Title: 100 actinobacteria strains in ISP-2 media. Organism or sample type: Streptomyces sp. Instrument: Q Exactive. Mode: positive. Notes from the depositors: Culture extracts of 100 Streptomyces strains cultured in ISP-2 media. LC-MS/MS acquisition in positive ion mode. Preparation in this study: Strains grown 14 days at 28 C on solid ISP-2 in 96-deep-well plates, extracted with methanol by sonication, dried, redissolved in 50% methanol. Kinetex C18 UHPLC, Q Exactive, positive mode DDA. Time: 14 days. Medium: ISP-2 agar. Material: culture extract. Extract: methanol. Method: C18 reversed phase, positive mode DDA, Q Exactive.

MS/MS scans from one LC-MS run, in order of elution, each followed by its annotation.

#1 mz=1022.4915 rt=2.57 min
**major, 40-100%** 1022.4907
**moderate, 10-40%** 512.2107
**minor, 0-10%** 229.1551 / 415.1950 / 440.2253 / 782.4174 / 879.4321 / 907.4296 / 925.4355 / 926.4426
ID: Unknown.

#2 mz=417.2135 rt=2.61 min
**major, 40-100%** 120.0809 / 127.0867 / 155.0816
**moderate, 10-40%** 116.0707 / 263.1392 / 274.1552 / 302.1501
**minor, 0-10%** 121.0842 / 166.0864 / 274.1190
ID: C21H29N4O5+; most likely C21H28N4O5 as [M+H]+. No structure assigned.
Possible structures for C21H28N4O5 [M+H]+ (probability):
- NCC(=O)N1CCCC1C(=O)NC(Cc1ccccc1)C(=O)N1CCCC1C(=O)O (in silico), p=16%
- none of these, p=84%
Peak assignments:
- m/z 116.0707 C5H10NO2+
- m/z 120.0809 C8H10N+
- m/z 127.0867 C6H11N2O+
- m/z 155.0816 C7H11N2O2+
- m/z 166.0864 C9H12NO2+
- m/z 263.1392 C14H19N2O3+
- m/z 274.1190 C14H16N3O3+
- m/z 274.1552 C15H20N3O2+
- m/z 302.1501 C16H20N3O3+

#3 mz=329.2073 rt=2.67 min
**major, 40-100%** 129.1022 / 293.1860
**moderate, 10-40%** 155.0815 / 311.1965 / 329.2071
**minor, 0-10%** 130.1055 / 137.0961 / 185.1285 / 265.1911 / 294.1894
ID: C16H29N2O5+; most likely C16H28N2O5 as [M+H]+. No structure assigned. Class: Carboxylic acids and derivatives.
Peak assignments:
- m/z 129.1022 C6H13N2O+
- m/z 137.0961 C9H13O+
- m/z 155.0815 C7H11N2O2+
- m/z 185.1285 C9H17N2O2+
- m/z 293.1860 C16H25N2O3+ (2 H2O lost)
- m/z 311.1965 C16H27N2O4+ (H2O lost)
- m/z 329.2071 precursor

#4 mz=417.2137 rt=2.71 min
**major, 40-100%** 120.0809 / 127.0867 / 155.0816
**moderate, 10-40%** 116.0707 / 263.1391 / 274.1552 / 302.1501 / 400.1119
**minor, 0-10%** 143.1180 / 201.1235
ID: C21H29N4O5+; most likely C21H28N4O5 as [M+H]+. No structure assigned.
Possible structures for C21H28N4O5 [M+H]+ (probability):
- NCC(=O)N1CCCC1C(=O)NC(Cc1ccccc1)C(=O)N1CCCC1C(=O)O (in silico), p=16%
- none of these, p=84%
Peak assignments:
- m/z 116.0707 C5H10NO2+
- m/z 120.0809 C8H10N+
- m/z 127.0867 C6H11N2O+
- m/z 143.1180 C7H15N2O+
- m/z 155.0816 C7H11N2O2+
- m/z 201.1235 C9H17N2O3+
- m/z 263.1391 C14H19N2O3+
- m/z 274.1552 C15H20N3O2+
- m/z 302.1501 C16H20N3O3+

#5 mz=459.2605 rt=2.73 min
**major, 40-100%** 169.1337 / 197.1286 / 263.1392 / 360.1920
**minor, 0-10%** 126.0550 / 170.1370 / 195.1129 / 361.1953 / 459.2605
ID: C24H35N4O5+; most likely C24H34N4O5 as [M+H]+. No structure assigned.
Possible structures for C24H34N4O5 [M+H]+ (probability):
- CC(C)C(N)C(=O)N1CCCC1C(=O)N1CCCC1C(=O)NC(Cc1ccccc1)C(=O)O (in silico), p=23%
- none of these, p=77%
Peak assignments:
- m/z 126.0550 C6H8NO2+
- m/z 169.1337 C9H17N2O+
- m/z 197.1286 C10H17N2O2+
- m/z 263.1392 C14H19N2O3+
- m/z 360.1920 C19H26N3O4+ (C5H9NO lost)
- m/z 459.2605 precursor

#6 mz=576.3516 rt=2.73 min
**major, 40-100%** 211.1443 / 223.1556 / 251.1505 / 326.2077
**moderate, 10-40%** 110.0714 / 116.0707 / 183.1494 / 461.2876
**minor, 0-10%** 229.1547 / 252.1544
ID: C28H46N7O6+; most likely C28H45N7O6 as [M+H]+. No structure assigned.
Possible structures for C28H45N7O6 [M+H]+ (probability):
- CC(C)CC(NC(=O)C1CCCN1C(=O)C(CC(C)C)NC(=O)C(N)Cc1cnc[nH]1)C(=O)N1CCCC1C(=O)O, p=30%
- CC(C)CC(N)C(=O)NC(Cc1cnc[nH]1)C(=O)N1CCCC1C(=O)NC(CC(C)C)C(=O)N1CCCC1C(=O)O (in silico), p=4%
- none of these, p=66%
Peak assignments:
- m/z 110.0714 C5H8N3+
- m/z 116.0707 C5H10NO2+
- m/z 183.1494 C10H19N2O+
- m/z 211.1443 C11H19N2O2+
- m/z 223.1556 C11H19N4O+
- m/z 229.1547 C11H21N2O3+
- m/z 251.1505 C12H19N4O2+

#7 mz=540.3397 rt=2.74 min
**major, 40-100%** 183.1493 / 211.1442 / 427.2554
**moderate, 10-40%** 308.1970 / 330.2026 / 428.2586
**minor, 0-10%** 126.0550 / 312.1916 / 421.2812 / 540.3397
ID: C26H46N5O7+; most likely C26H45N5O7 as [M+H]+. No structure assigned. Class: Polypeptides.
Possible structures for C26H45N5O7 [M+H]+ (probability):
- CCC(C)C(N)C(=O)N1CCCC1C(=O)N1CCCC1C(=O)NC(CC(C)C)C(=O)NC(C(=O)O)C(C)O, p=46%
- CCC(C)C(N)C(=O)N1CCCC1C(=O)N1CCCC1C(=O)NC(C(=O)NC(C(=O)O)C(C)O)C(C)CC (in silico), p=4%
- CC(C)CC(N)C(=O)N1CCCC1C(=O)N1CCCC1C(=O)NC(CC(C)C)C(=O)NC(C(=O)O)C(C)O (in silico), p=3%
- none of these, p=47%
Peak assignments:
- m/z 126.0550 C6H8NO2+
- m/z 183.1493 C10H19N2O+
- m/z 211.1442 C11H19N2O2+
- m/z 308.1970 C16H26N3O3+
- m/z 312.1916 C15H26N3O4+
- m/z 330.2026 C15H28N3O5+
- m/z 421.2812 C22H37N4O4+
- m/z 427.2554 C20H35N4O6+
- m/z 540.3397 precursor

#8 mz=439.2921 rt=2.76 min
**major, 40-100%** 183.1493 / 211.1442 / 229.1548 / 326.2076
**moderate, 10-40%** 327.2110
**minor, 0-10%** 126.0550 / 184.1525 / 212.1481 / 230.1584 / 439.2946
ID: C22H39N4O5+; most likely C22H38N4O5 as [M+H]+. No structure assigned. Class: Polypeptides.
Possible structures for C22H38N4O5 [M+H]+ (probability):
- CC(C)CC(N)C(=O)N1CCCC1C(=O)N1CCCC1C(=O)NC(CC(C)C)C(=O)O, p=9%
- CCC(C)C(N)C(=O)N1CCCC1C(=O)N1CCCC1C(=O)NC(CC(C)C)C(=O)O (in silico), p=7%
- CCC(C)C(NC(=O)C1CCCN1C(=O)C1CCCN1C(=O)C(N)CC(C)C)C(=O)O (in silico), p=4%
- CCC(C)C(N)C(=O)N1CCCC1C(=O)N1CCCC1C(=O)NC(C(=O)O)C(C)CC (in silico), p=4%
- none of these, p=76%
Peak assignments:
- m/z 126.0550 C6H8NO2+
- m/z 183.1493 C10H19N2O+
- m/z 211.1442 C11H19N2O2+
- m/z 229.1548 C11H21N2O3+
- m/z 326.2076 C16H28N3O4+
- m/z 439.2946 precursor

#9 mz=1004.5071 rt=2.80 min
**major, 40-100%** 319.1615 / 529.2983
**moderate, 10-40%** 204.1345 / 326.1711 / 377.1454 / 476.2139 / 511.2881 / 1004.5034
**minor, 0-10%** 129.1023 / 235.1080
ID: No confident match or formula.

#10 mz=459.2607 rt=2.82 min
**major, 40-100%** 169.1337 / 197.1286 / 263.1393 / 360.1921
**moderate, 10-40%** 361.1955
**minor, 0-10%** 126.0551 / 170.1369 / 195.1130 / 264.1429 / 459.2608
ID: C24H35N4O5+; most likely C24H34N4O5 as [M+H]+. No structure assigned.
Possible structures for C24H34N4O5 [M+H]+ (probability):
- CC(C)C(N)C(=O)N1CCCC1C(=O)N1CCCC1C(=O)NC(Cc1ccccc1)C(=O)O (in silico), p=23%
- none of these, p=77%
Peak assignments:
- m/z 126.0551 C6H8NO2+
- m/z 169.1337 C9H17N2O+
- m/z 197.1286 C10H17N2O2+
- m/z 263.1393 C14H19N2O3+
- m/z 360.1921 C19H26N3O4+ (C5H9NO lost)
- m/z 459.2608 precursor

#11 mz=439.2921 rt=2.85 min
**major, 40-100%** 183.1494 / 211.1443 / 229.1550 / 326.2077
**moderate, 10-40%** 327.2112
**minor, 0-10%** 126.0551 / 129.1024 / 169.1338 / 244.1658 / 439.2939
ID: C22H39N4O5+; most likely C22H38N4O5 as [M+H]+. No structure assigned.
Possible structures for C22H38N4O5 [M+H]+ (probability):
- CC(C)CC(N)C(=O)N1CCCC1C(=O)N1CCCC1C(=O)NC(CC(C)C)C(=O)O, p=9%
- CCC(C)C(N)C(=O)N1CCCC1C(=O)N1CCCC1C(=O)NC(CC(C)C)C(=O)O (in silico), p=7%
- CCC(C)C(NC(=O)C1CCCN1C(=O)C1CCCN1C(=O)C(N)CC(C)C)C(=O)O (in silico), p=4%
- CCC(C)C(N)C(=O)N1CCCC1C(=O)N1CCCC1C(=O)NC(C(=O)O)C(C)CC (in silico), p=4%
- none of these, p=76%
Peak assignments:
- m/z 126.0551 C6H8NO2+
- m/z 129.1024 C6H13N2O+
- m/z 169.1338 C9H17N2O+
- m/z 183.1494 C10H19N2O+
- m/z 211.1443 C11H19N2O2+
- m/z 229.1550 C11H21N2O3+
- m/z 244.1658 C11H22N3O3+
- m/z 326.2077 C16H28N3O4+
- m/z 439.2939 precursor

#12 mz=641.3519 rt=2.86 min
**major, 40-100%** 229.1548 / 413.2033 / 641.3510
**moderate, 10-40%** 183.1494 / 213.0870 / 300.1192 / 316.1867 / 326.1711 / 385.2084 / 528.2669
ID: C29H49N6O10+; most likely C29H48N6O10 as [M+H]+. No structure assigned.
Peak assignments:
- m/z 183.1494 C10H19N2O+
- m/z 213.0870 C9H13N2O4+
- m/z 229.1548 C11H21N2O3+
- m/z 300.1192 C12H18N3O6+
- m/z 316.1867 C14H26N3O5+
- m/z 326.1711 C15H24N3O5+
- m/z 413.2033 C18H29N4O7+
- m/z 528.2669 C23H38N5O9+
- m/z 641.3510 precursor

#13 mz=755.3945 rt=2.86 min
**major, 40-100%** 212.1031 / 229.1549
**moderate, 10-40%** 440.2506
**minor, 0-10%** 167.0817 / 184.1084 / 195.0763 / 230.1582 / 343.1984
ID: C33H55N8O12+; most likely C33H54N8O12 as [M+H]+. No structure assigned.
Peak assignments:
- m/z 167.0817 C8H11N2O2+
- m/z 184.1084 C8H14N3O2+
- m/z 212.1031 C9H14N3O3+
- m/z 229.1549 C11H21N2O3+

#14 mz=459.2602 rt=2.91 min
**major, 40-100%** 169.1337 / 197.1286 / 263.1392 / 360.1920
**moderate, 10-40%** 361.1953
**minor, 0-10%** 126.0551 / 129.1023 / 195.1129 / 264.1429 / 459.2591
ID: C24H35N4O5+; most likely C24H34N4O5 as [M+H]+. No structure assigned. Class: Polypeptides.
Possible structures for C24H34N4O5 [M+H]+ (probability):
- CC(C)C(N)C(=O)N1CCCC1C(=O)N1CCCC1C(=O)NC(Cc1ccccc1)C(=O)O (in silico), p=23%
- none of these, p=77%
Peak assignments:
- m/z 126.0551 C6H8NO2+
- m/z 169.1337 C9H17N2O+
- m/z 197.1286 C10H17N2O2+
- m/z 263.1392 C14H19N2O3+
- m/z 360.1920 C19H26N3O4+ (C5H9NO lost)
- m/z 459.2591 precursor

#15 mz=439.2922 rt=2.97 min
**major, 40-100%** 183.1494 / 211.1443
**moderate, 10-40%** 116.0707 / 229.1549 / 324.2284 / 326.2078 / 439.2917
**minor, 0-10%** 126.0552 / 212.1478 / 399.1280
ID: C22H39N4O5+; most likely C22H38N4O5 as [M+H]+. No structure assigned.
Possible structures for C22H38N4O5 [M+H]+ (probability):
- CC(C)CC(N)C(=O)N1CCCC1C(=O)NC(CC(C)C)C(=O)N1CCCC1C(=O)O (in silico), p=7%
- CCC(C)C(N)C(=O)N1CCCC1C(=O)NC(CC(C)C)C(=O)N1CCCC1C(=O)O (in silico), p=4%
- CCC(C)C(NC(=O)C1CCCN1C(=O)C(N)CC(C)C)C(=O)N1CCCC1C(=O)O (in silico), p=3%
- none of these, p=86%
Peak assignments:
- m/z 116.0707 C5H10NO2+
- m/z 183.1494 C10H19N2O+
- m/z 211.1443 C11H19N2O2+
- m/z 229.1549 C11H21N2O3+
- m/z 324.2284 C17H30N3O3+
- m/z 326.2078 C16H28N3O4+
- m/z 439.2917 precursor

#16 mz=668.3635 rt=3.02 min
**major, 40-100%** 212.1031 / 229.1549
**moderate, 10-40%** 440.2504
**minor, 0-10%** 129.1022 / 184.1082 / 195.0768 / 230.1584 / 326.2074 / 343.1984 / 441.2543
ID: C30H50N7O10+; most likely C30H49N7O10 as [M+H]+. No structure assigned.
Peak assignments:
- m/z 184.1082 C8H14N3O2+
- m/z 195.0768 C9H11N2O3+
- m/z 212.1031 C9H14N3O3+
- m/z 229.1549 C11H21N2O3+
- m/z 343.1984 C15H27N4O5+

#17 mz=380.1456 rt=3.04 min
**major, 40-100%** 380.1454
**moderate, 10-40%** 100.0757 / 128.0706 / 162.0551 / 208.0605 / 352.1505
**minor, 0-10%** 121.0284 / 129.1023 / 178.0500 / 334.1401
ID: C17H22N3O7+; most likely C17H21N3O7 as [M+H]+. No structure assigned.
Possible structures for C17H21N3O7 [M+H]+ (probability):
- O=CN(O)CCCCC(NC(=O)C1COC(c2ccccc2O)=N1)C(=O)O (in silico), p=10%
- none of these, p=90%
Peak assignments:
- m/z 100.0757 C5H10NO+
- m/z 121.0284 C7H5O2+
- m/z 128.0706 C6H10NO2+
- m/z 129.1023 C6H13N2O+
- m/z 162.0551 C9H8NO2+
- m/z 178.0500 C9H8NO3+
- m/z 208.0605 C10H10NO4+
- m/z 334.1401 C16H20N3O5+ (CH2O2 lost)
- m/z 352.1505 C16H22N3O6+ (CO lost)
- m/z 380.1454 precursor

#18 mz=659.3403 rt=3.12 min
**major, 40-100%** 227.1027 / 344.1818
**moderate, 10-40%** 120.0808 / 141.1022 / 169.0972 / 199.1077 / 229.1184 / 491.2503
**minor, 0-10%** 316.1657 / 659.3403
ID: C32H47N6O9+; most likely C32H46N6O9 as [M+H]+. No structure assigned.
Possible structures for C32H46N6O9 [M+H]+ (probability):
- CC(N)C(=O)N1CCCC1C(=O)NC(Cc1ccccc1)C(=O)N1CCCC1C(=O)NC(CCC(=O)O)C(=O)NC(C(=O)O)C(C)C (in silico), p=23%
- none of these, p=77%
Peak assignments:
- m/z 120.0808 C8H10N+
- m/z 141.1022 C7H13N2O+
- m/z 169.0972 C8H13N2O2+
- m/z 199.1077 C9H15N2O3+
- m/z 316.1657 C17H22N3O3+
- m/z 344.1818 C15H26N3O6+
- m/z 491.2503 C24H35N4O7+
- m/z 659.3403 precursor

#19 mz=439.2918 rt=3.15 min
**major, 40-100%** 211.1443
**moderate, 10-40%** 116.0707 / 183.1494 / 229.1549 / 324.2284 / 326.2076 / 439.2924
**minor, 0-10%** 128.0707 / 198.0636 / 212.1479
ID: C22H39N4O5+; most likely C22H38N4O5 as [M+H]+. No structure assigned. Class: Polypeptides.
Possible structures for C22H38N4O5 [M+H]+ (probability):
- CC(C)CC(N)C(=O)N1CCCC1C(=O)NC(CC(C)C)C(=O)N1CCCC1C(=O)O (in silico), p=7%
- CCC(C)C(N)C(=O)N1CCCC1C(=O)NC(CC(C)C)C(=O)N1CCCC1C(=O)O (in silico), p=4%
- CCC(C)C(NC(=O)C1CCCN1C(=O)C(N)CC(C)C)C(=O)N1CCCC1C(=O)O (in silico), p=3%
- none of these, p=86%
Peak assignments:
- m/z 116.0707 C5H10NO2+
- m/z 128.0707 C6H10NO2+
- m/z 183.1494 C10H19N2O+
- m/z 211.1443 C11H19N2O2+
- m/z 229.1549 C11H21N2O3+
- m/z 324.2284 C17H30N3O3+
- m/z 326.2076 C16H28N3O4+
- m/z 439.2924 precursor

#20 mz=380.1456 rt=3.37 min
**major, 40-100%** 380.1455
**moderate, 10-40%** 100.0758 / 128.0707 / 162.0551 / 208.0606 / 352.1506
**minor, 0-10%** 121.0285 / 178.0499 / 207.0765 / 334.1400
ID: C17H22N3O7+; most likely C17H21N3O7 as [M+H]+. No structure assigned.
Possible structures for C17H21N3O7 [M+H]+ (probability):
- O=CN(O)CCCCC(NC(=O)C1COC(c2ccccc2O)=N1)C(=O)O (in silico), p=10%
- none of these, p=90%
Peak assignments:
- m/z 100.0758 C5H10NO+
- m/z 121.0285 C7H5O2+
- m/z 128.0707 C6H10NO2+
- m/z 162.0551 C9H8NO2+
- m/z 178.0499 C9H8NO3+
- m/z 207.0765 C10H11N2O3+
- m/z 208.0606 C10H10NO4+
- m/z 334.1400 C16H20N3O5+ (CH2O2 lost)
- m/z 352.1506 C16H22N3O6+ (CO lost)
- m/z 380.1455 precursor

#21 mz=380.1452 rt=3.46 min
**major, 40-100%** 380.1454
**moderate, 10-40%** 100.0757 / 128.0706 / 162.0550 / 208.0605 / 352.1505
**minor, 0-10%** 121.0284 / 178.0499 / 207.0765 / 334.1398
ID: C17H22N3O7+; most likely C17H21N3O7 as [M+H]+. No structure assigned.
Possible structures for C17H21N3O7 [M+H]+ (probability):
- O=CN(O)CCCCC(NC(=O)C1COC(c2ccccc2O)=N1)C(=O)O (in silico), p=10%
- none of these, p=90%
Peak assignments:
- m/z 100.0757 C5H10NO+
- m/z 121.0284 C7H5O2+
- m/z 128.0706 C6H10NO2+
- m/z 162.0550 C9H8NO2+
- m/z 178.0499 C9H8NO3+
- m/z 207.0765 C10H11N2O3+
- m/z 208.0605 C10H10NO4+
- m/z 334.1398 C16H20N3O5+ (CH2O2 lost)
- m/z 352.1505 C16H22N3O6+ (CO lost)
- m/z 380.1454 precursor

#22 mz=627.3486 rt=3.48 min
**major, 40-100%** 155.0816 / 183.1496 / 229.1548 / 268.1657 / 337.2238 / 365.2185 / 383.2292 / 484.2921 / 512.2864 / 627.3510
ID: C32H47N6O7+; most likely C32H46N6O7 as [M+H]+. No structure assigned. Class: Polypeptides.
Possible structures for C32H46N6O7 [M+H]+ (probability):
- Isoleucine, L-prolyl-phenylalanyl-prolylglycyl-prolyl-, CCC(C)C(NC(=O)C1CCCN1C(=O)CNC(=O)C1CCCN1C(=O)C(Cc1ccccc1)NC(=O)C1CCCN1)C(=O)O, p=12%
- CC(C)CC(NC(=O)C1CCCN1C(=O)CNC(=O)C1CCCN1C(=O)C(N)Cc1ccccc1)C(=O)N1CCCC1C(=O)O (in silico), p=3%
- none of these, p=85%
Peak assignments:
- m/z 155.0816 C7H11N2O2+
- m/z 183.1496 C10H19N2O+
- m/z 229.1548 C11H21N2O3+
- m/z 268.1657 C13H22N3O3+
- m/z 365.2185 C18H29N4O4+
- m/z 383.2292 C18H31N4O5+
- m/z 484.2921 C26H38N5O4+
- m/z 512.2864 C27H38N5O5+
- m/z 627.3510 precursor

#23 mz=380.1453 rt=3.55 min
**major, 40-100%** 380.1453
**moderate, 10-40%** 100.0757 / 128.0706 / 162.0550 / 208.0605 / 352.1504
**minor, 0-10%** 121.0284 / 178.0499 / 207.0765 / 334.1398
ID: C17H22N3O7+; most likely C17H21N3O7 as [M+H]+. No structure assigned.
Possible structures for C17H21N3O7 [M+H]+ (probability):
- O=CN(O)CCCCC(NC(=O)C1COC(c2ccccc2O)=N1)C(=O)O (in silico), p=10%
- none of these, p=90%
Peak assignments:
- m/z 100.0757 C5H10NO+
- m/z 121.0284 C7H5O2+
- m/z 128.0706 C6H10NO2+
- m/z 162.0550 C9H8NO2+
- m/z 178.0499 C9H8NO3+
- m/z 207.0765 C10H11N2O3+
- m/z 208.0605 C10H10NO4+
- m/z 334.1398 C16H20N3O5+ (CH2O2 lost)
- m/z 352.1504 C16H22N3O6+ (CO lost)
- m/z 380.1453 precursor

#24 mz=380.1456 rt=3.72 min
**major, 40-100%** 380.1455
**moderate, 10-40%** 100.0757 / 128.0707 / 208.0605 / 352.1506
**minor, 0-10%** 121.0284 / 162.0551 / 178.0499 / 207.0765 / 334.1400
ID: C17H22N3O7+; most likely C17H21N3O7 as [M+H]+. No structure assigned.
Possible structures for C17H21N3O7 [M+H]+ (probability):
- O=CN(O)CCCCC(NC(=O)C1COC(c2ccccc2O)=N1)C(=O)O (in silico), p=10%
- none of these, p=90%
Peak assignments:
- m/z 100.0757 C5H10NO+
- m/z 121.0284 C7H5O2+
- m/z 128.0707 C6H10NO2+
- m/z 162.0551 C9H8NO2+
- m/z 178.0499 C9H8NO3+
- m/z 207.0765 C10H11N2O3+
- m/z 208.0605 C10H10NO4+
- m/z 334.1400 C16H20N3O5+ (CH2O2 lost)
- m/z 352.1506 C16H22N3O6+ (CO lost)
- m/z 380.1455 precursor

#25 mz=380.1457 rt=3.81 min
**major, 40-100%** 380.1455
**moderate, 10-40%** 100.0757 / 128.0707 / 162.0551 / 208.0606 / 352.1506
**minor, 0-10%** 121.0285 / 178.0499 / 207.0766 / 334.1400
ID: C17H22N3O7+; most likely C17H21N3O7 as [M+H]+. No structure assigned.
Possible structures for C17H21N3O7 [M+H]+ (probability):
- O=CN(O)CCCCC(NC(=O)C1COC(c2ccccc2O)=N1)C(=O)O (in silico), p=10%
- none of these, p=90%
Peak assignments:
- m/z 100.0757 C5H10NO+
- m/z 121.0285 C7H5O2+
- m/z 128.0707 C6H10NO2+
- m/z 162.0551 C9H8NO2+
- m/z 178.0499 C9H8NO3+
- m/z 207.0766 C10H11N2O3+
- m/z 208.0606 C10H10NO4+
- m/z 334.1400 C16H20N3O5+ (CH2O2 lost)
- m/z 352.1506 C16H22N3O6+ (CO lost)
- m/z 380.1455 precursor

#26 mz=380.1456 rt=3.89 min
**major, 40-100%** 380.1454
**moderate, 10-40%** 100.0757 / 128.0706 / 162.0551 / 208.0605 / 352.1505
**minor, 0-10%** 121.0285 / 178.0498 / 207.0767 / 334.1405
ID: C17H22N3O7+; most likely C17H21N3O7 as [M+H]+. No structure assigned.
Possible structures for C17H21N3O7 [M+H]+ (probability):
- O=CN(O)CCCCC(NC(=O)C1COC(c2ccccc2O)=N1)C(=O)O (in silico), p=10%
- none of these, p=90%
Peak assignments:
- m/z 100.0757 C5H10NO+
- m/z 121.0285 C7H5O2+
- m/z 128.0706 C6H10NO2+
- m/z 162.0551 C9H8NO2+
- m/z 178.0498 C9H8NO3+
- m/z 207.0767 C10H11N2O3+
- m/z 208.0605 C10H10NO4+
- m/z 334.1405 C16H20N3O5+ (CH2O2 lost)
- m/z 352.1505 C16H22N3O6+ (CO lost)
- m/z 380.1454 precursor

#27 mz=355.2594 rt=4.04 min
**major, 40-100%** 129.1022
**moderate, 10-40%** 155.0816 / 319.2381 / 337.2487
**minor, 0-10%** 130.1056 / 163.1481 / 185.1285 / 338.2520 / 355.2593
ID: C19H35N2O4+; most likely C19H34N2O4 as [M+H]+. No structure assigned. Class: Carboxylic acids and derivatives.
Peak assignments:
- m/z 129.1022 C6H13N2O+
- m/z 155.0816 C7H11N2O2+
- m/z 185.1285 C9H17N2O2+
- m/z 319.2381 C19H31N2O2+ (2 H2O lost)
- m/z 337.2487 C19H33N2O3+ (H2O lost)
- m/z 355.2593 precursor

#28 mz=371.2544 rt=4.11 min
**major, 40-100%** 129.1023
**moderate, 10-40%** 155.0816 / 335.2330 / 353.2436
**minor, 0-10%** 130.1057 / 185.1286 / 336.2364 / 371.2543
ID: C19H35N2O5+; most likely C19H34N2O5 as [M+H]+. No structure assigned. Class: Carboxylic acids and derivatives.
Peak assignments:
- m/z 129.1023 C6H13N2O+
- m/z 155.0816 C7H11N2O2+
- m/z 185.1286 C9H17N2O2+
- m/z 335.2330 C19H31N2O3+ (2 H2O lost)
- m/z 353.2436 C19H33N2O4+ (H2O lost)
- m/z 371.2543 precursor

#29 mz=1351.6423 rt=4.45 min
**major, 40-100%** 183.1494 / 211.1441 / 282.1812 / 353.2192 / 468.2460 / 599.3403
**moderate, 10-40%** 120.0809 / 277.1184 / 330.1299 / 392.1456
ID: Unknown.

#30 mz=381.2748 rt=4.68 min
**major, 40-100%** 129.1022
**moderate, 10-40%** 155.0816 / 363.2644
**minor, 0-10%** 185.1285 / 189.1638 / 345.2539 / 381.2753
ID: C21H37N2O4+; most likely C21H36N2O4 as [M+H]+. No structure assigned.
Peak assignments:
- m/z 129.1022 C6H13N2O+
- m/z 155.0816 C7H11N2O2+
- m/z 189.1638 C14H21+
- m/z 345.2539 C21H33N2O2+ (2 H2O lost)
- m/z 363.2644 C21H35N2O3+ (H2O lost)
- m/z 381.2753 precursor
